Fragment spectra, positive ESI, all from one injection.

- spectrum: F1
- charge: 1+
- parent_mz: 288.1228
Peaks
170.0964=100 <C12H12N+ (C4H6O4 lost)>
198.1278=93 <C14H16N+ (C2H2O4 lost)>
244.1333=90 <C15H18NO2+ (CO2 lost)>
126.0913=85 <C7H12NO+ (C9H6O3 lost)>
270.0762=28
242.1172=23 <C15H16NO2+ (CH2O2 lost)>
288.1228=22 <C16H18NO4+ precursor>
126.0550=20 <C6H8NO2+ (C10H10O2 lost)>
226.1221=19 <C15H16NO+ (CH2O3 lost)>
91.0542=17 <C7H7+ (C9H11NO4 lost)>
183.1042=16 <C13H13N+•>
196.1117=13 <C14H14N+ (C2H4O4 lost)>
216.1378=13 <C14H18NO+ (C2O3 lost)>
216.1029=12 <C13H14NO2+ (C3H4O2 lost)>
214.1221=10 <C14H16NO+ (C2H2O3 lost)>
58.0657=10 <C3H8N+>
152.0705=10 <C8H10NO2+ (C8H8O2 lost)>
117.0698=9 <C9H9+ (C7H9NO4 lost)>
$$$$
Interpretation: The ion is C16H18NO4+. Retention 2.9 min.

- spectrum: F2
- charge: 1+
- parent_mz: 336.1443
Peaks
154.0861=100 <C8H12NO2+ (C9H10O4 lost)>
318.1353=10
108.0807=10 <C7H10N+>
105.0699=5 <C8H9+>
126.0911=4
128.0704=3
98.0604=3
91.0544=3
124.0759=2
137.0592=2
106.0379=2
$$$$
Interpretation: Likely formula C17H21NO6 ([M+H]+, ion C17H22NO6+). Retention 2.8 min.

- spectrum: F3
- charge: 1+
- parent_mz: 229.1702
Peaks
110.0965=100 <C7H12N+ (C8H9N lost)>
212.1434=53 <C15H18N+ (NH3 lost)>
146.0964=36 <C10H12N+ (C5H9N lost)>
200.1434=16 <C14H18N+ (CH3N lost)>
229.1713=13 <C15H21N2+ precursor>
186.1282=11 <C13H16N+ (C2H5N lost)>
70.0654=9 <C4H8N+ (C11H13N lost)>
184.1132=5
91.0544=4
84.0807=3
227.1548=3
169.1013=3
155.0853=2
183.1165=2
201.8067=2
$$$$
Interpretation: Likely formula C15H20N2 ([M+H]+, ion C15H21N2+). Retention 2.8 min.
Structure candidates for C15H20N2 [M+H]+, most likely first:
- 3-phenyl-1,5-diazatricyclo[5.2.2.02,6]undecane, c1ccc(C2CNC3C4CCN(CC4)C23)cc1, p=20%
- c1ccc2c(c1)CNC1C3CCN(CC3)C1C2, p=4%
- not listed, p=76%

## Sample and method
Source given for the study: environmental samples
Acquired on: Q Exactive
Run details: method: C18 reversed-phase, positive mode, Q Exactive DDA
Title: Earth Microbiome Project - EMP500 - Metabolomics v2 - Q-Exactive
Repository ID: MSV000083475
